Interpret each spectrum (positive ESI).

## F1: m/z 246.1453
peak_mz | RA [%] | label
84.045 | 16 | C4H6NO+
86.097 | 94 | C5H12N+
87.056 | 44 | C3H7N2O+
88.040 | 35 | C3H6NO2+
98.024 | 11 | C4H4NO2+
104.054 | 11 | 
110.024 | 23 | C5H4NO2+
113.108 | 9 | C6H13N2+
116.071 | 19 | C5H10NO2+
118.086 | 20 | C5H12NO2+
124.039 | 8 | C6H6NO2+
124.087 | 20 | C6H10N3+
130.050 | 13 | C5H8NO3+
132.102 | 60 | C6H14NO2+
141.102 | 76 | C7H13N2O+
143.118 | 12 | C7H15N2O+
155.120 | 11 | 
156.102 | 13 | C8H14NO2+ (C2H6N2O2 lost)
166.086 | 100 | C9H12NO2+ (CH8N2O2 lost)
167.090 | 12 | 
169.097 | 7 | C8H13N2O2+ (C2H7NO2 lost)
183.113 | 18 | C9H15N2O2+ (CH5NO2 lost)
184.097 | 10 | C9H14NO3+ (CH6N2O lost)
187.108 | 63 | C8H15N2O3+ (C2H5NO lost)
188.111 | 7 | 
200.140 | 24 | C9H18N3O2+ (CH2O2 lost)
201.046 | 6 | 
201.123 | 72 | C9H17N2O3+ (CH3NO lost)
211.109 | 8 | C10H15N2O3+ (H2O + NH3 lost)
212.092 | 98 | 
213.095 | 15 | 
228.135 | 6 | C10H18N3O3+ (H2O lost)
229.118 | 42 | C10H17N2O4+ (NH3 lost)
230.102 | 6 | 
230.122 | 7 | 
246.146 | 7 | C10H20N3O4+ precursor
Interpretation: Likely formula C10H19N3O4 ([M+H]+, ion C10H20N3O4+). Likely class: Carboxylic acids and derivatives. It comes off at 0.6 min.
Ranked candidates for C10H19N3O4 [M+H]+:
  Asparaginyl-Isoleucine, CCC(C)C(NC(=O)C(N)CC(N)=O)C(=O)O, p=18%
  Asn-Leu, CC(C)CC(NC(=O)C(N)CC(N)=O)C(=O)O, p=4%
  other, p=78%

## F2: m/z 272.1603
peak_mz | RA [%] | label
83.050 | 8 | 
84.046 | 18 | 
84.081 | 32 | C5H10N+
84.961 | 21 | 
85.030 | 18 | 
86.061 | 7 | C4H8NO+
86.097 | 100 | C5H12N+
87.045 | 10 | 
110.072 | 12 | C5H8N3+
113.071 | 31 | C5H9N2O+
115.088 | 9 | 
116.071 | 89 | C5H10NO2+
127.087 | 8 | C6H11N2O+
129.102 | 36 | C6H13N2O+
141.067 | 10 | C6H9N2O2+
141.104 | 9 | 
144.103 | 9 | 
157.136 | 46 | 
167.071 | 7 | C9H11O3+
173.094 | 23 | C10H11N3+•
185.131 | 19 | 
192.913 | 20 | 
201.043 | 47 | 
201.126 | 22 | C12H15N3+•
209.131 | 10 | 
211.147 | 28 | 
215.063 | 9 | 
227.062 | 15 | 
229.041 | 7 | 
232.930 | 16 | 
245.072 | 10 | 
248.904 | 7 | 
254.152 | 8 | 
255.138 | 23 | 
257.154 | 34 | 
272.163 | 26 | C12H22N3O4+ precursor
Interpretation: Likely formula C12H21N3O4 ([M+H]+, ion C12H22N3O4+). It comes off at 0.7 min.

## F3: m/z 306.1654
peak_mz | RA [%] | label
84.045 | 14 | C4H6NO+
85.030 | 1 | 
86.097 | 61 | C5H12N+
87.101 | 4 | 
99.056 | 1 | 
101.072 | 5 | C4H9N2O+
102.055 | 40 | C4H8NO2+
110.072 | 1 | 
127.039 | 6 | C6H7O3+
129.066 | 38 | C5H9N2O2+
129.104 | 1 | 
130.071 | 3 | 
132.102 | 59 | C6H14NO2+
133.105 | 5 | 
147.076 | 100 | C5H11N2O3+
148.080 | 6 | 
155.036 | 3 | 
155.120 | 4 | 
157.061 | 7 | C6H9N2O3+
163.041 | 1 | 
173.128 | 18 | C8H17N2O2+
174.134 | 1 | 
175.071 | 86 | C6H11N2O4+
176.075 | 7 | 
183.113 | 9 | C9H15N2O2+
201.123 | 8 | C9H17N2O3+
219.134 | 44 | C9H19N2O4+ (C3H5NO2 lost)
220.141 | 4 | 
229.119 | 5 | C10H17N2O4+ (C2H7NO2 lost)
230.050 | 3 | 
258.147 | 1 | 
260.061 | 1 | 
270.148 | 3 | 
288.155 | 11 | C12H22N3O5+ (H2O lost)
289.162 | 3 | 
306.168 | 5 | C12H24N3O6+ precursor
Interpretation: Likely formula C12H23N3O6 ([M+H]+, ion C12H24N3O6+). Likely class: Polypeptides. It comes off at 0.7 min.
Ranked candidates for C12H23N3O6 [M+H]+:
  Ser-Ser-Leu, CC(C)CC(NC(=O)C(CO)NC(=O)C(N)CO)C(=O)O, p=49%
  Ser-Ser-Ile, CCC(C)C(NC(=O)C(CO)NC(=O)C(N)CO)C(=O)O, p=10%
  other, p=41%

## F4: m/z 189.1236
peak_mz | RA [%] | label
86.097 | 100 | C5H12N+
87.100 | 6 | 
95.049 | 1 | 
105.963 | 2 | 
116.966 | 2 | 
130.122 | 1 | 
132.102 | 73 | C6H14NO2+ (C2H3NO lost)
133.105 | 5 | 
139.982 | 3 | 
142.123 | 3 | 
143.118 | 46 | C7H15N2O+ (CH2O2 lost)
144.122 | 4 | 
153.091 | 1 | 
167.977 | 6 | 
171.113 | 1 | 
189.123 | 4 | C8H17N2O3+ precursor
Interpretation: Ion formula C8H17N2O3+; adduct and structure open. Likely class: Carboxylic acids and derivatives. It comes off at 0.7 min.

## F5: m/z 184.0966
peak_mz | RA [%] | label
79.055 | 16 | C6H7+
81.070 | 15 | C6H9+
84.960 | 13 | 
85.029 | 20 | C4H5O2+ (C5H9NO lost)
85.065 | 18 | C5H9O+ (C4H5NO2 lost)
87.045 | 41 | C4H7O2+ (C5H7NO lost)
93.070 | 22 | C7H9+ (C2H5NO3 lost)
95.050 | 26 | C6H7O+ (C3H7NO2 lost)
95.086 | 21 | C7H11+ (C2H3NO3 lost)
97.065 | 34 | C6H9O+ (C3H5NO2 lost)
98.060 | 100 | C5H8NO+ (C4H6O2 lost)
99.045 | 15 | C5H7O2+ (C4H7NO lost)
102.092 | 49 | C5H12NO+ (C4H2O2 lost)
107.086 | 21 | C8H11+ (CH3NO3 lost)
109.065 | 42 | C7H9O+ (C2H5NO2 lost)
111.081 | 15 | C7H11O+ (C2H3NO2 lost)
113.096 | 24 | C7H13O+ (C2HNO2 lost)
113.964 | 27 | 
117.980 | 25 | 
121.065 | 36 | C8H9O+ (CH5NO2 lost)
123.044 | 15 | C7H7O2+ (C2H7NO lost)
123.081 | 16 | 
125.060 | 47 | C7H9O2+ (C2H5NO lost)
125.098 | 25 | 
126.091 | 25 | C7H12NO+ (C2H2O2 lost)
131.974 | 16 | 
138.091 | 39 | C8H12NO+ (CH2O2 lost)
139.075 | 24 | C8H11O2+ (CH3NO lost)
149.060 | 24 | C9H9O2+ (H2O + NH3 lost)
149.096 | 13 | 
153.054 | 27 | C8H9O3+ (CH5N lost)
155.107 | 16 | 
166.086 | 76 | C9H12NO2+ (H2O lost)
167.070 | 16 | C9H11O3+ (NH3 lost)
167.109 | 23 | 
184.096 | 36 | C9H14NO3+ precursor
Interpretation: Ion formula C9H14NO3+; adduct and structure open. It comes off at 0.8 min.

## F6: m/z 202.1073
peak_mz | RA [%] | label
81.070 | 15 | C6H9+
84.960 | 9 | 
86.061 | 97 | C4H8NO+
86.097 | 22 | C5H12N+
87.045 | 29 | C4H7O2+
95.050 | 8 | C6H7O+
95.086 | 12 | C7H11+
97.065 | 15 | C6H9O+
98.060 | 21 | C5H8NO+
99.044 | 100 | C5H7O2+
99.081 | 8 | C6H11O+
104.071 | 26 | C4H10NO2+ (C5H6O2 lost)
109.065 | 36 | C7H9O+ (C2H7NO3 lost)
111.044 | 8 | C6H7O2+ (C3H9NO2 lost)
113.098 | 12 | 
116.107 | 8 | C6H14NO+ (C3H2O3 lost)
121.065 | 8 | C8H9O+ (CH7NO3 lost)
123.117 | 12 | 
125.061 | 12 | 
125.096 | 9 | 
127.075 | 19 | C7H11O2+ (C2H5NO2 lost)
132.102 | 20 | C6H14NO2+ (C3H2O2 lost)
138.091 | 9 | C8H12NO+ (CH2O2 + H2O lost)
139.075 | 11 | C8H11O2+ (CH5NO2 lost)
141.091 | 20 | C8H13O2+ (CH3NO2 lost)
155.109 | 15 | 
156.138 | 16 | 
166.088 | 19 | 
167.070 | 22 | C9H11O3+ (H2O + NH3 lost)
169.086 | 15 | 
184.097 | 45 | C9H14NO3+ (H2O lost)
184.133 | 54 | 
185.082 | 9 | C9H13O4+ (NH3 lost)
185.139 | 10 | 
187.099 | 9 | 
202.111 | 8 | 
Interpretation: Ion formula C9H16NO4+; adduct and structure open. Possibly formed in the source. It comes off at 0.8 min.

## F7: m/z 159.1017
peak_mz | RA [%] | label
79.055 | 2 | 
81.070 | 10 | C6H9+ (C2H6O3 lost)
83.050 | 2 | 
88.969 | 5 | 
89.940 | 2 | 
90.948 | 14 | 
95.050 | 4 | 
95.086 | 15 | C7H11+ (CH2O2 + H2O lost)
97.008 | 2 | 
97.065 | 100 | C6H9O+ (C2H6O2 lost)
98.069 | 9 | 
99.044 | 4 | 
99.081 | 4 | 
106.992 | 2 | 
107.951 | 6 | 
108.959 | 3 | 
111.081 | 2 | 
113.060 | 18 | C6H9O2+ (C2H6O lost)
113.071 | 4 | 
113.096 | 3 | 
113.964 | 56 | 
114.063 | 2 | 
114.971 | 4 | 
123.081 | 11 | 
125.003 | 3 | 
125.961 | 7 | 
128.951 | 32 | 
131.974 | 24 | 
135.945 | 16 | 
137.987 | 8 | 
141.055 | 11 | 
141.091 | 47 | C8H13O2+ (H2O lost)
141.958 | 4 | 
142.094 | 5 | 
146.961 | 21 | 
153.956 | 11 | 
Interpretation: Likely formula C8H14O3 ([M+H]+, ion C8H15O3+). It comes off at 0.8 min.

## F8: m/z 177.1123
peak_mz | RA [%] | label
81.070 | 7 | C6H9+ (C2H8O4 lost)
88.022 | 2 | 
88.969 | 2 | 
90.948 | 2 | 
91.055 | 10 | C7H7+ (CH10O4 lost)
93.070 | 3 | 
95.050 | 2 | 
95.086 | 9 | C7H11+ (CH6O4 lost)
97.065 | 100 | C6H9O+ (C2H8O3 lost)
98.068 | 9 | 
105.070 | 4 | C8H9+ (H8O4 lost)
107.951 | 2 | 
113.071 | 3 | 
113.964 | 3 | 
119.049 | 35 | 
119.086 | 2 | 
123.081 | 10 | 
125.961 | 2 | 
128.951 | 12 | 
131.975 | 2 | 
133.065 | 3 | 
135.945 | 5 | 
136.076 | 3 | 
137.060 | 2 | 
141.091 | 75 | C8H13O2+ (2 H2O lost)
142.094 | 9 | 
146.961 | 11 | 
147.044 | 9 | 
149.012 | 8 | 
153.956 | 4 | 
155.975 | 2 | 
159.076 | 5 | 
160.078 | 3 | 
161.060 | 5 | 
167.023 | 3 | 
172.953 | 4 | 
Interpretation: Likely formula C8H16O4 ([M+H]+, ion C8H17O4+). It comes off at 0.8 min.
Ranked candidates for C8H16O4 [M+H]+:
  CC(O)C1(O)CCC(O)OC1C (in silico), p=18%
  2,3-Dihydropyrenophorolic acid, CC(O)CCC(O)CCC(=O)O, p=4%
  other, p=78%

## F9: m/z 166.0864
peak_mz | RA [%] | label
79.055 | 2 | 
84.960 | 7 | 
93.070 | 2 | 
102.970 | 1 | 
103.055 | 4 | 
107.049 | 2 | 
107.086 | 2 | 
109.065 | 3 | 
120.081 | 100 | C8H10N+ (CH2O2 lost)
121.065 | 2 | 
121.084 | 11 | 
123.044 | 2 | 
123.081 | 1 | 
125.060 | 1 | 
125.096 | 1 | 
131.049 | 3 | 
149.060 | 3 | 
149.096 | 1 | 
166.086 | 5 | C9H12NO2+ precursor
Interpretation: Ion formula C9H12NO2+; adduct and structure open. Possibly formed in the source. Possibly an in-source product of F5. It comes off at 0.8 min.

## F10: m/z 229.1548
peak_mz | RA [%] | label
84.045 | 2 | 
84.081 | 1 | 
84.960 | 1 | 
86.097 | 100 | C5H12N+
87.100 | 3 | 
90.092 | 3 | 
97.065 | 2 | 
99.045 | 1 | 
116.071 | 79 | C5H10NO2+
117.074 | 4 | 
118.086 | 3 | 
125.096 | 1 | 
130.123 | 5 | C7H16NO+ (C4H5NO2 lost)
132.102 | 7 | C6H14NO2+ (C5H7NO lost)
149.060 | 1 | 
167.070 | 31 | 
167.107 | 1 | 
168.073 | 4 | 
169.087 | 2 | 
183.115 | 2 | 
183.148 | 1 | 
185.165 | 5 | C10H21N2O+ (CO2 lost)
193.086 | 2 | 
229.155 | 40 | C11H21N2O3+ precursor
Interpretation: Likely formula C11H20N2O3 ([M+H]+, ion C11H21N2O3+). Likely class: Carboxylic acids and derivatives. It comes off at 0.9 min.
Ranked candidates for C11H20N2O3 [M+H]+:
  Leucylproline, CC(C)CC(N)C(=O)N1CCCC1C(=O)O, p=9%
  H-Ile-Pro-OH, CCC(C)C(N)C(=O)N1CCCC1C(=O)O, p=3%
  other, p=88%

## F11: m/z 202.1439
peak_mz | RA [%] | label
81.071 | 16 | C6H9+
84.961 | 5 | 
86.061 | 49 | C4H8NO+
86.097 | 12 | C5H12N+
87.045 | 34 | C4H7O2+
95.051 | 5 | 
95.086 | 5 | C7H11+
97.065 | 8 | C6H9O+
98.060 | 7 | C5H8NO+
99.044 | 16 | C5H7O2+
99.081 | 6 | C6H11O+
109.065 | 17 | C7H9O+ (C3H11NO2 lost)
111.044 | 5 | C6H7O2+ (C4H13NO lost)
111.082 | 4 | 
113.097 | 5 | 
116.107 | 15 | C6H14NO+ (C4H6O2 lost)
123.081 | 6 | 
123.117 | 10 | C9H15+ (CH5NO3 lost)
125.060 | 11 | C7H9O2+ (C3H11NO lost)
125.097 | 5 | 
127.075 | 13 | C7H11O2+ (C3H9NO lost)
132.102 | 10 | C6H14NO2+ (C4H6O lost)
139.075 | 9 | C8H11O2+ (C2H9NO lost)
141.091 | 36 | C8H13O2+ (C2H7NO lost)
151.077 | 5 | 
155.108 | 4 | 
167.070 | 8 | 
169.086 | 28 | 
171.087 | 5 | 
184.098 | 6 | 
184.133 | 100 | C10H18NO2+ (H2O lost)
185.014 | 4 | 
185.082 | 6 | 
185.136 | 14 | 
187.097 | 17 | 
202.144 | 33 | C10H20NO3+ precursor
Interpretation: Likely formula C10H19NO3 ([M+H]+, ion C10H20NO3+). It comes off at 0.9 min.

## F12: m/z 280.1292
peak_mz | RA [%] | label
85.030 | 18 | 
86.098 | 12 | 
87.046 | 13 | 
87.057 | 32 | 
91.055 | 16 | 
97.030 | 12 | 
109.066 | 6 | 
116.072 | 15 | 
120.081 | 83 | C8H10N+
121.085 | 7 | 
125.097 | 13 | 
130.066 | 6 | 
131.050 | 7 | C9H7O+
136.076 | 36 | 
143.108 | 14 | 
149.023 | 27 | C8H5O3+
166.086 | 31 | C9H12NO2+
171.086 | 22 | 
175.087 | 48 | C10H11N2O+
177.102 | 46 | C10H13N2O+
180.093 | 15 | 
181.064 | 6 | 
182.063 | 12 | 
196.135 | 6 | 
199.066 | 15 | 
200.071 | 100 | C12H10NO2+ (CH8N2O2 lost)
201.077 | 15 | 
217.078 | 25 | 
221.092 | 47 | C11H13N2O3+ (C2H5NO lost)
228.068 | 6 | 
234.125 | 11 | 
245.096 | 6 | 
246.076 | 51 | 
247.083 | 12 | C13H13NO4+•
263.104 | 32 | C13H15N2O4+ (NH3 lost)
264.108 | 8 | 
Interpretation: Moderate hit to asparaginyl-phenylalanine, c1cccc(CC(NC(=O)C(N)CC(N)=O)C(=O)O)c1; C13H17N3O4 as [M+H]+. The formula is firmer than the structure. Belongs to Organic acids and derivatives / Carboxylic acids and derivatives. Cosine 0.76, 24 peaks. It comes off at 0.9 min.

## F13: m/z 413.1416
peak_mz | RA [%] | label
125.097 | 3 | 
140.070 | 2 | 
143.108 | 2 | C8H15O2+
181.052 | 6 | 
183.101 | 3 | C10H15O3+
185.044 | 2 | C8H9O5+
189.055 | 2 | C11H9O3+
250.085 | 6 | 
251.089 | 16 | C11H16NaO5+
252.095 | 2 | 
254.016 | 2 | 
282.149 | 2 | 
375.842 | 1 | 
413.141 | 100 | C17H26NaO10+ precursor
Interpretation: Likely formula C17H26O10 ([M+Na]+, ion C17H26NaO10+). It comes off at 0.9 min.
Ranked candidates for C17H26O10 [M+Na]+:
  COc1cc(CC(O)CO)cc(OC)c1OC1OC(CO)C(O)C(O)C1O, p=48%
  other, p=52%

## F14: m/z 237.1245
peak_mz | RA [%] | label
84.082 | 2 | 
84.960 | 5 | 
86.097 | 1 | 
89.060 | 26 | 
93.071 | 1 | 
95.051 | 3 | 
99.045 | 3 | 
105.035 | 4 | 
107.087 | 1 | 
109.066 | 1 | 
113.061 | 1 | 
120.081 | 75 | C8H10N+
121.066 | 1 | 
121.084 | 7 | 
125.097 | 1 | 
131.051 | 2 | 
132.082 | 3 | 
133.086 | 14 | 
149.062 | 3 | 
149.097 | 1 | 
151.097 | 1 | 
163.075 | 5 | C10H11O2+ (C2H6N2O lost)
166.086 | 100 | C9H12NO2+ (C3H5NO lost)
167.090 | 14 | 
171.085 | 6 | 
177.114 | 1 | 
180.092 | 1 | 
188.061 | 1 | 
191.118 | 5 | C11H15N2O+ (CH2O2 lost)
213.925 | 3 | 
215.041 | 1 | 
216.055 | 12 | 
217.077 | 1 | 
221.083 | 1 | 
221.120 | 1 | 
234.068 | 3 | 
Interpretation: Ion formula C12H17N2O3+; adduct and structure open. Likely class: Carboxylic acids and derivatives. It comes off at 1.0 min.
Ranked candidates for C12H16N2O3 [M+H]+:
  Ala-phe, CC(N)C(=O)NC(Cc1ccccc1)C(=O)O, p=29%
  2-(ethylcarbamoylamino)-3-phenylpropanoic acid, CCNC(=O)NC(Cc1ccccc1)C(=O)O, p=8%
  beta-Ala-Phe, NCCC(=O)NC(Cc1ccccc1)C(=O)O, p=3%
  other, p=60%

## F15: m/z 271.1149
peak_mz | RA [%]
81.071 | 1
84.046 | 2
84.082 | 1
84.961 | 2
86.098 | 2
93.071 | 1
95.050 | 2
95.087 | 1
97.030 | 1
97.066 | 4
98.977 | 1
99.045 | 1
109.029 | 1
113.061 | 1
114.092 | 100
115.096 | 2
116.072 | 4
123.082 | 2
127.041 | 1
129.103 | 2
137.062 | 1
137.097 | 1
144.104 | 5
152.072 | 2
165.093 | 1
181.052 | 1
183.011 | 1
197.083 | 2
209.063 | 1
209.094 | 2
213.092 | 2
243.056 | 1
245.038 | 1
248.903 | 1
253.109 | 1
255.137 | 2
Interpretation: Unassigned. It comes off at 1.1 min.

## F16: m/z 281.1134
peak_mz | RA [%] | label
88.040 | 29 | C3H6NO2+
91.056 | 8 | 
114.093 | 5 | 
116.072 | 2 | 
120.081 | 100 | C8H10N+ phenylalanine immonium
121.030 | 4 | 
121.084 | 7 | 
130.067 | 4 | 
131.049 | 5 | C9H7O+
133.086 | 1 | 
136.076 | 4 | 
149.061 | 4 | 
166.086 | 79 | C9H12NO2+
167.090 | 10 | 
172.078 | 4 | 
175.086 | 26 | C10H11N2O+
176.092 | 4 | 
182.062 | 2 | 
189.103 | 1 | C11H13N2O+ (C2H4O4 lost)
190.088 | 3 | 
200.070 | 30 | C12H10NO2+ (CH7NO3 lost)
201.077 | 5 | 
205.040 | 2 | 
217.100 | 5 | 
218.084 | 3 | 
221.092 | 18 | C11H13N2O3+ (C2H4O2 lost)
225.110 | 6 | 
235.086 | 2 | 
235.107 | 31 | C12H15N2O3+ (CH2O2 lost)
236.114 | 3 | 
245.096 | 4 | 
246.076 | 20 | C13H12NO4+ (H2O + NH3 lost)
247.084 | 4 | 
263.105 | 7 | 
265.146 | 2 | 
281.110 | 10 | 
Interpretation: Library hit: Asp-Phe; C13H16N2O5; [M+H]+; NC(CC(=O)O)C(=O)NC(Cc1ccccc1)C(=O)O. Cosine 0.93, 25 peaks. It comes off at 1.1 min.

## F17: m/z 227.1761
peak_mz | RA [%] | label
79.055 | 1 | 
81.071 | 1 | 
84.045 | 4 | 
85.065 | 1 | 
86.097 | 35 | C5H12N+
93.070 | 2 | 
95.050 | 2 | 
95.086 | 2 | 
97.065 | 1 | 
99.044 | 3 | 
99.081 | 1 | 
107.086 | 1 | 
109.065 | 2 | 
109.102 | 3 | 
111.044 | 1 | 
114.092 | 100 | C6H12NO+
115.095 | 8 | 
116.071 | 70 | C5H10NO2+
118.087 | 3 | 
121.101 | 1 | 
123.080 | 3 | 
125.060 | 2 | 
125.096 | 1 | 
127.075 | 2 | 
127.112 | 1 | 
133.102 | 1 | 
135.080 | 1 | 
149.096 | 1 | 
151.039 | 9 | 
151.075 | 2 | 
151.112 | 3 | 
167.070 | 2 | 
167.107 | 1 | 
183.113 | 7 | C9H15N2O2+ (C3H8 lost)
191.143 | 1 | 
209.154 | 3 | 
Interpretation: Ion formula C12H23N2O2+; adduct and structure open. It comes off at 1.2 min.

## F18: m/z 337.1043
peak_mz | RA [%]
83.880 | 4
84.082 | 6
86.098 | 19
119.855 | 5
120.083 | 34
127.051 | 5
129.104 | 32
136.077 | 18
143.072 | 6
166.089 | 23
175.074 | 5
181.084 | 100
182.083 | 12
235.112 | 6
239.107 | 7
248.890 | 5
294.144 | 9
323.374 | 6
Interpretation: Unknown. It comes off at 1.2 min.

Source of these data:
Species: Homo sapiens
MS platform: Q Exactive
Preparation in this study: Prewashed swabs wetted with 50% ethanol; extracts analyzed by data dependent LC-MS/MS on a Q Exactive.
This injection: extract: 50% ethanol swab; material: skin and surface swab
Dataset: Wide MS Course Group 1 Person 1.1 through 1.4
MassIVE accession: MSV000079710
